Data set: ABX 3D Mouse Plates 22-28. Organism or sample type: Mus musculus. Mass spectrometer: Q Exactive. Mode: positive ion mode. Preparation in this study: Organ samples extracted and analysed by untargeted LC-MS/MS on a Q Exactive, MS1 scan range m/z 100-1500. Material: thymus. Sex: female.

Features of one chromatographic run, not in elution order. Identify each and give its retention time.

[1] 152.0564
strong (>30%): 152.0565 [C5H6N5O+ precursor]
medium (5-30%): 110.0347 [C4H4N3O+ loss of CH2N2] 135.0298 [C5H3N4O+ loss of NH3]
weak (<5%): 109.0507 [C4H5N4+ loss of HNCO] 128.0451 136.0138
Annotation: Composition C5H6N5O+; not identified further. Class: Imidazopyrimidines. tR 0.4 min.

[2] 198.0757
strong (>30%): 152.0703 [C8H10NO2+ loss of CH2O2] 174.9848 180.0656 [C9H10NO3+ loss of H2O]
medium (5-30%): 74.0967 84.9598 92.0494 [C6H6N+] 120.0441 [C7H6NO+ loss of C2H6O3] 138.0547 [C7H8NO2+ loss of C2H4O2] 166.0499 [C8H8NO3+ loss of CH4O] 198.0753 [C9H12NO4+ precursor]
weak (<5%): 192.0144
Annotation: C9H12NO4+; most likely C9H11NO4 as [M+H]+. No structure assigned. tR 1.9 min.

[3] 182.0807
strong (>30%): 123.0438 [C7H7O2+ loss of C2H5NO] 136.0755 [C8H10NO+ loss of CH2O2] 165.0544 [C9H9O3+ loss of NH3]
medium (5-30%): 91.0541 [C7H7+ loss of C2H5NO3] 119.0490 [C8H7O+ loss of CH5NO2] 137.0792 147.0438 [C9H7O2+ loss of H2O + NH3]
weak (<5%): 182.0809 [C9H12NO3+ precursor]
Annotation: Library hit: Tyrosine; C9H11NO3; [M+H]+; Oc1ccc(CC(N)C(=O)O)cc1. Belongs to Organic acids and derivatives / Carboxylic acids and derivatives. tR 0.4 min.

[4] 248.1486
strong (>30%): 85.0284 [C4H5O2+] 248.1488 [C11H22NO5+ precursor]
medium (5-30%): 60.0811 [C3H10N+] 103.0388 [C4H7O3+] 150.0546 189.0755 [C8H13O5+ loss of C3H9N]
weak (<5%): 87.0440 145.0492
Annotation: Lipid CAR 4:0;O (C11H21NO5, [M+H]+), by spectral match. Belongs to acylcarnitine. tR 0.4 min.

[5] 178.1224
strong (>30%): 119.0490 [C8H7O+ loss of C3H9N] 178.1224 [C11H16NO+ precursor]
medium (5-30%): 58.0656 [C3H8N+] 88.0216 91.0539 [C7H7+ loss of C4H9NO] 155.9746 172.9519
weak (<5%): 131.9737 159.1183
Annotation: Composition C11H16NO+; not identified further. tR 1.8 min.
Possible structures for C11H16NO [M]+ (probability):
- 29% (3-formylphenyl)methyl-trimethylazanium, C[N+](C)(C)Cc1cccc(C=O)c1
- 27% (2-formylphenyl)methyl-trimethylazanium, C[N+](C)(C)Cc1ccccc1C=O
- 16% trimethyl(phenacyl)azanium, C[N+](C)(C)CC(=O)c1ccccc1
- 4% (4-formylphenyl)methyl-trimethylazanium, C[N+](C)(C)Cc1ccc(C=O)cc1
- 24% other

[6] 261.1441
strong (>30%): 84.0445 [C4H6NO+] 86.0964 [C5H12N+] 132.1019 [C6H14NO2+]
medium (5-30%): 130.0498 [C5H8NO3+] 198.1123 [C10H16NO3+ loss of CH5NO2] 244.1168 [C11H18NO5+ loss of NH3] 261.1434 [C11H21N2O5+ precursor]
Annotation: Putatively gamma-Glutamylleucine (C11H20N2O5, [M+H]+): N(=C(O)CCC(N)C(=O)O)C(CC(C)C)C(=O)O Stereochemistry is not determined. (Organic acids and derivatives > Carboxylic acids and derivatives). tR 1.1 min.

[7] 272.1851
strong (>30%): 58.0655 [C3H8N+] 272.1851 [C14H26NO4+ precursor]
medium (5-30%): 81.0701 [C6H9+] 84.0808 [C5H10N+] 84.9598 123.1169 [C9H15+] 140.1432 [C9H18N+]
weak (<5%): 115.0389 [C5H7O3+] 174.8999
Annotation: C14H26NO4+; most likely C14H25NO4 as [M+H]+. No structure assigned. Class: Fatty Acyls. tR 2.3 min.
Possible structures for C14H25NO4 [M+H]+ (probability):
- 25% COC(=O)CCC(=O)OC1CC(C)(C)NC(C)(C)C1
- 23% CC1(C)CC(OC(=O)CCCC(=O)O)CC(C)(C)N1
- 4% CC(CC(=O)OC1CC(C)(C)NC(C)(C)C1)C(=O)O
- 48% other

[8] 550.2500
strong (>30%): 120.0807 [C8H10N+]
medium (5-30%): 70.0654 [C4H8N+] 116.0704 [C5H10NO2+] 141.0650 [C6H9N2O2+] 159.0770 [C6H11N2O3+] 217.1186 [C9H17N2O4+] 435.1890
weak (<5%): 115.9042 130.0497 [C5H8NO3+] 154.9141 221.1283 [C12H17N2O2+] 270.0866 [C14H12N3O3+]
Annotation: C25H36N5O9+; most likely C25H35N5O9 as [M+H]+. No structure assigned. tR 2.5 min.

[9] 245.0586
strong (>30%): 245.0587 [C9H13N2O4S+ precursor]
medium (5-30%): 92.0493 [C6H6N+] 120.0443 [C7H6NO+] 137.0708 [C7H9N2O+] 163.0865 [C9H11N2O+ loss of H2O3S] 164.0708 [C9H10NO2+ loss of H3NO2S]
weak (<5%): 108.0811 [C7H10N+] 135.0910 [C8H11N2+] 136.0752 [C8H10NO+] 200.0374 [C8H10NO3S+ loss of CH3NO] 201.2384 222.0449 228.0313 [C9H10NO4S+ loss of NH3]
Annotation: C9H13N2O4S+; most likely C9H12N2O4S as [M+H]+. No structure assigned. tR 0.5 min.

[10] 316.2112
strong (>30%): 102.0912 [C5H12NO+] 316.2106 [C16H30NO5+ precursor]
medium (5-30%): 123.1165 [C9H15+]
Annotation: C16H30NO5+; most likely C16H29NO5 as [M+H]+. No structure assigned. Class: Fatty Acyls. tR 2.1 min.
Possible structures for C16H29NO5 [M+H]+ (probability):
- 11% COC(=O)CCC(=O)OCCN1C(C)(C)CC(O)CC1(C)C
- 3% CC1(C)CC(OC(=O)CCCC(=O)O)CC(C)(C)N1CCO (in silico)
- 3% COC(=O)CCC(=O)OC1CC(C)(C)N(CCO)C(C)(C)C1 (in silico)
- 83% other

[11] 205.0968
strong (>30%): 146.0599 [C9H8NO+ loss of C2H5NO] 188.0704 [C11H10NO2+ loss of NH3]
medium (5-30%): 84.9598 112.1118 113.1154 118.0652 [C8H8N+ loss of C3H5NO2] 129.1385 130.1418 132.0809 [C9H10N+ loss of C2H3NO2] 144.0807 [C10H10N+ loss of CH3NO2] 159.0914 [C10H11N2+ loss of CH2O2]
Annotation: Putatively Tryptophan (C11H12N2O2, [M+H]+): NC(Cc1c[nH]c2ccccc12)C(=O)O The isomer O=C(O)CNCc1c[nH]c2ccccc12 fits about as well. Class: Organoheterocyclic compounds / Indoles and derivatives. tR 0.9 min.

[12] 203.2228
strong (>30%): 112.1119 129.1384 [C7H17N2+ (piece *CCCCNCCCN)]
medium (5-30%): 84.0807 [C5H10N+] 203.2228 [C10H27N4+ precursor]
weak (<5%): 58.0655 [C3H8N+]
Annotation: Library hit: Spermine; C10H26N4; [M+H]+; C(CN)CNCCCCNCCCN. Belongs to Organic nitrogen compounds / Organonitrogen compounds. tR 0.7 min.

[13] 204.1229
strong (>30%): 84.9594 86.0965 [C5H12N+] 112.1120 [C7H14N+ loss of C2H4O4] 129.1383
medium (5-30%): 77.9153 84.0804 [C5H10N+] 84.9136 113.1152 117.0700 120.8870 130.1419 158.1177 [C8H16NO2+ loss of CH2O2] 186.8350 191.8265
Annotation: Composition C9H18NO4+; not identified further. Class: Carboxylic acids and derivatives. tR 2.7 min.

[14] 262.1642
strong (>30%): 85.0284 [C4H5O2+] 262.1644 [C12H24NO5+ precursor]
medium (5-30%): 60.0811 [C3H10N+] 145.0493 [C6H9O4+]
weak (<5%): 185.0805 [C9H13O4+ loss of C3H11NO]
Annotation: Lipid: CAR 5:0;O (C12H23NO5, [M+H]+). The places of the oxygens and of any double bond are not determined. tR 0.4 min.

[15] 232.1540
strong (>30%): 85.0284 [C4H5O2+] 232.1541 [C11H22NO4+ precursor]
medium (5-30%): 60.0812 [C3H10N+] 84.9597 173.0806 [C8H13O4+ loss of C3H9N]
Annotation: Level 3: CAR 4:0 | C11H21NO4 | [M+H]+. tR 0.6 min.

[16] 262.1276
strong (>30%): 85.0284 [C4H5O2+]
medium (5-30%): 60.0811 [C3H10N+] 145.0493 [C6H9O4+] 262.1284 [C11H20NO6+ precursor]
Annotation: Fragments are those of a acylcarnitine. Mass fits CAR 4:1;O2, C11H19NO6, as [M+H]+. tR 0.4 min.

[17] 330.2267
strong (>30%): 116.1069 [C6H14NO+] 330.2253 [C17H32NO5+ precursor]
medium (5-30%): 70.0652 [C4H8N+] 76.0758 [C3H10NO+] 84.0811 [C5H10N+] 86.0968 [C5H12N+] 123.1165 [C9H15+] 164.0853 319.7455
Annotation: C17H32NO5+; most likely C17H31NO5 as [M+H]+. No structure assigned. Class: Fatty Acyls. tR 2.6 min.
Possible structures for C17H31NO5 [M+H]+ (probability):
- 9% COCCN1C(C)(C)CC(OC(=O)CCCC(=O)O)CC1(C)C (in silico)
- 6% COCCN1C(C)(C)CC(OC(=O)CCC(=O)OC)CC1(C)C (in silico)
- 85% other

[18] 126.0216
strong (>30%): 108.0112 [C2H6NO2S+ loss of H2O] 126.0217 [C2H8NO3S+ precursor]
medium (5-30%): 98.9840
weak (<5%): 84.9596 108.9952 [C2H5O3S+ loss of NH3]
Annotation: C2H7NO3S, seen as [M+H]+; assigned to Taurine, NCCS(=O)(=O)O. Class: Organic sulfonic acids and derivatives. tR 0.3 min.
Possible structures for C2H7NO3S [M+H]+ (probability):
- 92% Taurine, NCCS(=O)(=O)O
- 8% other

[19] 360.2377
strong (>30%): 102.0913 [C5H12NO+] 146.1172 [C7H16NO2+] 360.2386 [C18H34NO6+ precursor]
medium (5-30%): 70.0653 [C4H8N+] 81.0700 [C6H9+] 84.0808 [C5H10N+] 84.9601 86.0964 [C5H12N+] 106.0860 [C4H12NO2+] 123.1166 [C9H15+] 129.1024 157.0200 159.0650 [C7H11O4+] 232.9285
Annotation: C18H34NO6+; most likely C18H33NO6 as [M+H]+. No structure assigned. tR 2.5 min.
Possible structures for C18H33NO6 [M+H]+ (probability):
- 4% COC(=O)CCC(=O)OC1CC(C)(C)N(OCC(C)(C)O)C(C)(C)C1
- 3% CC(C)(O)CON1C(C)(C)CC(OC(=O)CCCC(=O)O)CC1(C)C
- 3% CC1(C)CC(O)CC(C)(C)N1CCOCCOC(=O)CCCC(=O)O (in silico)
- 90% other

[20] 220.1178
strong (>30%): 90.0549 [C3H8NO2+] 202.1071 [C9H16NO4+ loss of H2O]
medium (5-30%): 72.0446 [C3H6NO+] 85.0648 [C5H9O+] 98.0236 [C4H4NO2+] 103.0753 [C5H11O2+ (piece *C(O)C(C)(C)CO)] 116.0341 [C4H6NO3+ (piece *C(=O)NCCC(=O)O)] 124.0756 [C7H10NO+ loss of C2H8O4] 142.0862 [C7H12NO2+ loss of C2H6O3] 158.0599 175.0864 184.0966 [C9H14NO3+ loss of 2 H2O] 220.1179 [C9H18NO5+ precursor]
weak (<5%): 69.0702 [C5H9+]
Annotation: [M+H]+ of pantothenic acid (C9H17NO5); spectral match. CC(C)(CO)C(O)C(=O)NCCC(=O)O Regioisomers cannot be ruled out by MS2. (Organic oxygen compounds / Organooxygen compounds). tR 0.6 min.
